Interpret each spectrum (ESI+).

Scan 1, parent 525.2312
strong (>30%): 525.2334 [C24H38NaO11+ (precursor)] 289.0532 [C9H14NaO9+]
medium (5-30%): 481.2415 [C23H38NaO9+ loss of CO2] 259.1676 [C15H24NaO2+] 245.0638 [C8H14NaO7+]
weak (<5%): 287.0378 [C9H12NaO9+] 277.1783 [C15H26NaO3+] 81.0707 [C6H9+] 507.2258 95.0863 [C7H11+]
Interpretation: Ion C24H38NaO11+, likely [M+Na]+ of C24H38O11; structure open. Confidence 0.92. Collision energy 27.5.

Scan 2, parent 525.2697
strong (>30%): 259.2059 [C18H27O+] 99.0810 [C6H11O+] 85.0654 [C5H9O+] 147.1171 [C11H15+] 121.1014 [C9H13+] 105.0703 [C8H9+]
medium (5-30%): 85.0291 [C4H5O2+] 69.0344 [C4H5O+] 109.0289 [C6H5O2+] 81.0343 [C5H5O+]
Interpretation: The ion is C27H41O10+. Confidence 0.96. Collision energy 27.5.

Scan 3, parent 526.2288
strong (>30%): 83.0498 [C5H7O+] 426.1759 [C20H28NO9+ loss of C5H8O2] 55.0551 [C4H7+] 526.2287 [C25H36NO11+ (precursor)] 84.0451 [C4H6NO+] 261.1122 [C15H17O4+] 408.1651 [C17H28O11+•] 69.0343 [C4H5O+] 295.1413
medium (5-30%): 156.0657 [C7H10NO3+]
Interpretation: The ion is C25H36NO11+. Confidence 0.92. Collision energy 27.5.

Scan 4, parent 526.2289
strong (>30%): 83.0499 [C5H7O+] 55.0551 [C4H7+] 408.1654 [C20H26NO8+ loss of C5H10O3] 84.0451 [C4H6NO+]
medium (5-30%): 261.1123 [C15H17O4+] 526.2293 [C25H36NO11+ (precursor)] 148.0605 [C5H10NO4+] 426.1759 [C20H28NO9+ loss of C5H8O2] 243.1019 [C15H15O3+] 102.0554 [C4H8NO2+]
Interpretation: The ion is C25H36NO11+. Confidence 0.92. Collision energy 27.5.

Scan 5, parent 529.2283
strong (>30%): 163.1119 [C11H15O+] 85.0291 [C4H5O2+] 127.0392 [C6H7O3+] 81.0342 [C5H5O+] 263.1647 [C16H23O3+] 109.0289 [C6H5O2+] 69.0344 [C4H5O+]
medium (5-30%): 83.0498 [C5H7O+] 55.0552 [C4H7+] 87.0083 [C3H3O3+]
Interpretation: The ion is C25H37O12+. Confidence 0.98. Collision energy 27.5.

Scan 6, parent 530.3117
strong (>30%): 247.1333 [C15H19O3+] 175.0758 [C11H11O2+] 161.0599 [C10H9O2+] 71.0500 [C4H7O+] 151.0755 [C9H11O2+] 163.0752 [C10H11O2+]
medium (5-30%): 229.1232 [C15H17O2+] 137.0599 [C8H9O2+] 81.0707 [C6H9+] 177.0915 [C11H13O2+]
Interpretation: Ion C30H44NO7+, likely [M+NH4]+ of C30H40O7; structure open. Confidence 0.94. Collision energy 27.5.

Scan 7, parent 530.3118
strong (>30%): 163.0756 [C10H11O2+] 137.0599 [C8H9O2+] 161.0600 [C10H9O2+] 151.0754 [C9H11O2+] 231.1384 [C15H19O2+] 175.0756 [C11H11O2+] 229.1224 [C15H17O2+] 189.0916 [C12H13O2+]
medium (5-30%): 135.0806 [C9H11O+] 107.0859 [C8H11+]
Interpretation: Ion C30H44NO7+, likely [M+NH4]+ of C30H40O7; structure open. Confidence 0.94. Collision energy 27.5.

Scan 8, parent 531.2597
strong (>30%): 81.0706 [C6H9+] 105.0704 [C8H9+] 255.2110 [C19H27+] 427.2484 [C26H35O5+ loss of C3H4O4] 301.2166 [C20H29O2+] 119.0860 [C9H11+] 145.1014 [C11H13+] 161.1325 [C12H17+] 93.0705 [C7H9+] 159.1171 [C12H15+]
Interpretation: Best ion formula, uncertain: C29H39O9+. Confidence 0.78. Collision energy 27.5.

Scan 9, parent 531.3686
strong (>30%): 67.0552 [C5H7+] 81.0707 [C6H9+] 91.0549 [C7H7+] 513.3578 [C32H49O5+ loss of H2O] 531.3685 [C32H51O6+ (precursor)] 93.0705 [C7H9+] 79.0550 [C6H7+] 105.0704 [C8H9+] 133.1015 [C10H13+] 95.0862 [C7H11+]
Interpretation: The ion is C32H51O6+. Confidence 0.96. Collision energy 27.5.

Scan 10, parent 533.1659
strong (>30%): 162.0677 [C10H10O2+•] 341.1020 [C19H17O6+ loss of C7H12O6] 323.0913 147.0442 [C9H7O2+]
medium (5-30%): 161.0599 [C10H9O2+] 130.0416 [C9H6O+•] 137.0598 [C8H9O2+] 150.0678 [C9H10O2+•] 149.0598 [C9H9O2+] 177.0548 [C10H9O3+]
Interpretation: Ion C26H29O12+, likely [M+H]+ of C26H28O12; structure open. Confidence 0.88. Collision energy 27.5.

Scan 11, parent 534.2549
strong (>30%): 309.1698 [C17H25O5+] 121.0652 [C8H9O+] 217.1225 [C14H17O2+] 93.0705 [C7H9+]
medium (5-30%): 189.1275 [C13H17O+] 235.1332 [C14H19O3+] 157.1014 [C12H13+] 175.1120 [C12H15O+] 147.1173 [C11H15+] 81.0707 [C6H9+]
Interpretation: Ion C24H40NO12+, likely [M+NH4]+ of C24H36O12; structure open. Confidence 0.85. Collision energy 27.5.

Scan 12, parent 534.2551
strong (>30%): 309.1698 [C17H25O5+] 93.0705 [C7H9+] 217.1224 [C14H17O2+] 189.1277 [C13H17O+] 121.0651 [C8H9O+]
medium (5-30%): 147.1171 [C11H15+] 105.0704 [C8H9+] 139.0754 [C8H11O2+] 81.0707 [C6H9+] 119.0858 [C9H11+]
Interpretation: Ion C24H40NO12+, likely [M+NH4]+ of C24H36O12; structure open. Confidence 0.85. Collision energy 27.5.

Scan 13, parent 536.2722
strong (>30%): 120.0812 [C8H10N+] 86.0971 [C5H12N+] 239.1393 [C12H19N2O3+]
medium (5-30%): 257.1500 [C12H21N2O4+] 280.1296 [C13H18N3O4+] 133.0610 [C4H9N2O3+] 124.0397 [C6H6NO2+] 126.0552 [C6H8NO2+] 233.1653 [C14H21N2O+] 268.0818 [C12H14NO6+]
Interpretation: The ion is C25H38N5O8+. Likely class: Polypeptides. Confidence 1.00. Collision energy 27.5.

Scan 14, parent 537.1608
strong (>30%): 375.1076 [C19H19O8+ loss of C6H10O5] 345.0607 [C17H13O8+ loss of C8H16O5]
medium (5-30%): 327.0500 [C17H11O7+] 360.0839 197.0082 [C8H5O6+] 330.0376
weak (<5%): 537.1557 [C25H29O13+ (precursor)] 342.0728 169.0135 302.0432
Interpretation: Ion C25H29O13+, likely [M+H]+ of C25H28O13; structure open. Likely class: Flavonoids. Confidence 0.98. Collision energy 27.5.

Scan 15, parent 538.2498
strong (>30%): 327.1803 [C17H27O6+] 147.1169 [C11H15+]
medium (5-30%): 93.0705 [C7H9+] 165.1273 [C11H17O+] 253.1437 [C14H21O4+] 107.0860 [C8H11+] 81.0706 [C6H9+] 105.0704 [C8H9+] 193.1231 [C12H17O2+] 119.0860 [C9H11+]
Interpretation: Ion C23H40NO13+, likely [M+NH4]+ of C23H36O13; structure open. Confidence 0.99. Collision energy 27.5.

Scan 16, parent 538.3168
strong (>30%): 538.3171 [C32H44NO6+ (precursor)]
medium (5-30%): 116.0709 [C5H10NO2+] 177.0914 [C11H13O2+] 175.0755 [C11H11O2+] 231.1380 [C15H19O2+] 137.0599 [C8H9O2+] 70.0660 [C4H8N+] 109.1017 [C8H13+] 163.0757 [C10H11O2+] 151.0756 [C9H11O2+]
Interpretation: Best ion formula, uncertain: C32H44NO6+. Confidence 0.83. Collision energy 27.5.

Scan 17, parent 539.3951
strong (>30%): 227.1281 [C12H19O4+] 313.2739 [C19H37O3+] 95.0861 [C7H11+] 67.0551 [C5H7+] 81.0706 [C6H9+] 57.0709 [C4H9+] 163.1123 [C11H15O+] 521.3844 [C31H53O6+ loss of H2O] 93.0705 [C7H9+] 539.3936 [C31H55O7+ (precursor)]
Interpretation: Formula C31H54O7 ([M+H]+), rings plus double bonds: 5. No structure assigned. Collision energy 27.5.

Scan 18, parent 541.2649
strong (>30%): 275.2009 [C18H27O2+] 293.2112 [C18H29O3+] 135.0807 [C9H11O+] 107.0860 [C8H11+] 119.0859 [C9H11+] 165.0914 [C10H13O2+] 93.0706 [C7H9+] 123.0808 [C8H11O+] 121.1015 [C9H13+] 81.0706 [C6H9+]
Interpretation: The ion is C27H41O11+. Confidence 0.91. Collision energy 27.5.

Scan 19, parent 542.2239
strong (>30%): 147.0442 [C9H7O2+] 179.0705 [C10H11O3+] 259.1333 [C16H19O3+]
medium (5-30%): 85.0291 [C4H5O2+] 119.0496 [C8H7O+] 127.0393 [C6H7O3+] 91.0549 [C7H7+] 109.0288 [C6H5O2+] 81.0343 [C5H5O+] 97.0290 [C5H5O2+]
Interpretation: Ion C25H36NO12+, likely [M+NH4]+ of C25H32O12; structure open. Confidence 0.99. Collision energy 27.5.

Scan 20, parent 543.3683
strong (>30%): 227.1279 [C12H19O4+] 93.0705 [C7H9+] 163.1119 [C11H15O+] 79.0550 [C6H7+] 135.1170 [C10H15+] 95.0861 [C7H11+] 543.3679 [C33H51O6+ (precursor)] 67.0551 [C5H7+] 107.0860 [C8H11+] 81.0706 [C6H9+]
Interpretation: The ion is C33H51O6+. Confidence 0.94. Collision energy 27.5.

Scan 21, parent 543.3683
strong (>30%): 227.1279 [C12H19O4+] 543.3688 [C33H51O6+ (precursor)] 93.0705 [C7H9+] 163.1120 [C11H15O+] 79.0550 [C6H7+] 135.1170 [C10H15+] 95.0861 [C7H11+] 81.0706 [C6H9+] 67.0551 [C5H7+] 107.0860 [C8H11+]
Interpretation: The ion is C33H51O6+. Confidence 0.94. Collision energy 27.5.

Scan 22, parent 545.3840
strong (>30%): 545.3842 [C33H53O6+ (precursor)] 81.0706 [C6H9+] 67.0551 [C5H7+] 527.3729 93.0704 [C7H9+] 79.0550 [C6H7+] 95.0861 [C7H11+] 91.0549 [C7H7+] 105.0703 [C8H9+] 55.0551 [C4H7+]
Interpretation: The ion is C33H53O6+. Confidence 0.94. Collision energy 27.5.

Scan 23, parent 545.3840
strong (>30%): 545.3843 [C33H53O6+ (precursor)] 67.0551 [C5H7+] 81.0706 [C6H9+] 79.0550 [C6H7+] 93.0706 [C7H9+] 91.0549 [C7H7+] 527.3734 [C33H51O5+ loss of H2O] 95.0861 [C7H11+] 55.0552 [C4H7+] 105.0704 [C8H9+]
Interpretation: The ion is C33H53O6+. Confidence 0.94. Collision energy 27.5.

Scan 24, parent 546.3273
strong (>30%): 448.2545 [C21H38NO9+ loss of C6H10O] 116.1074 [C6H14NO+] 214.1803 [C12H24NO2+] 546.3276 [C27H48NO10+ (precursor)] 86.0607 [C4H8NO+]
medium (5-30%): 119.0859 [C9H11+] 137.0963 [C9H13O+] 98.0969 [C6H12N+] 95.0861 [C7H11+] 96.0813 [C6H10N+]
Interpretation: Ion C27H48NO10+, likely [M+H]+ of C27H47NO10; structure open. Confidence 0.78. Collision energy 27.5.

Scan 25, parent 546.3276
strong (>30%): 448.2547 [C21H38NO9+ loss of C6H10O] 116.1074 [C6H14NO+] 546.3286 [C27H48NO10+ (precursor)] 86.0608 [C4H8NO+] 214.1804 [C12H24NO2+]
medium (5-30%): 95.0862 [C7H11+] 98.0970 [C6H12N+] 119.0860 [C9H11+] 91.0549 [C7H7+] 97.0654 [C6H9O+]
Interpretation: Ion C27H48NO10+, likely [M+H]+ of C27H47NO10; structure open. Confidence 0.77. Collision energy 27.5.

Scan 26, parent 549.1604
strong (>30%): 387.1075 [C20H19O8+ loss of C6H10O5]
medium (5-30%): 131.0494 [C9H7O+] 137.0600 [C8H9O2+] 207.0293 [C10H7O5+] 162.0678 [C10H10O2+•] 179.0337 [C9H7O4+] 147.0441 [C9H7O2+] 150.0678 209.0446 [C10H9O5+] 337.0707 [C19H13O6+]
Interpretation: Ion C26H29O13+, likely [M+H]+ of C26H28O13; structure open. Likely class: Coumarinolignans. Confidence 0.98. Collision energy 27.5.

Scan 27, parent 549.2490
strong (>30%): 181.0497 [C9H9O4+]
medium (5-30%): 166.0263 [C8H6O4+•] 120.0209 299.0917 [C17H15O5+] 301.1072 [C17H17O5+]
weak (<5%): 184.0369 148.0157 243.1012 271.0962 92.0262
Interpretation: Best ion formula, uncertain: C32H37O8+. Confidence 0.77. Collision energy 27.5.

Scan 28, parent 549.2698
strong (>30%): 485.2540 [C28H37O7+ loss of CH2O2 + H2O] 513.2491 [C29H37O8+ loss of 2 H2O] 239.1802 [C18H23+] 69.0344 [C4H5O+] 255.2110 [C19H27+] 183.1174 [C14H15+] 105.0702 [C8H9+] 503.2644 [C28H39O8+ loss of CH2O2] 171.1169 [C13H15+] 145.1015 [C11H13+]
Interpretation: The ion is C29H41O10+. Confidence 0.98. Collision energy 27.5.

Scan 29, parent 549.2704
strong (>30%): 255.2112 [C19H27+] 301.2164 [C20H29O2+] 105.0705 [C8H9+] 119.0859 [C9H11+] 107.0860 [C8H11+] 93.0705 [C7H9+] 109.1016 [C8H13+] 81.0707 [C6H9+] 145.1015 [C11H13+]
medium (5-30%): 95.0861 [C7H11+]
Interpretation: The ion is C29H41O10+. Confidence 0.92. Collision energy 27.5.

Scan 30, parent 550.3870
strong (>30%): 184.0735 [C5H15NO4P+] 104.1075 [C5H14NO+] 86.0971 [C5H12N+]
medium (5-30%): 125.0002 [C2H6O4P+] 550.3878 [C28H57NO7P+ (precursor)] 60.0817 [C3H10N+] 532.3770 [C28H55NO6P+ loss of H2O] 71.0738
weak (<5%): 98.9848 67.0551
Interpretation: Fragments are those of a lysophosphatidylcholine. Mass fits LPC 20:1, C28H56NO7P, as [M+H]+. Collision energy 27.5.

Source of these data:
Species named by the depositors: Helianthus annuus
Instrument: Q Exactive
Project: Reference metabolome of Helianthus annuus, several tissues, redundant spectra removed
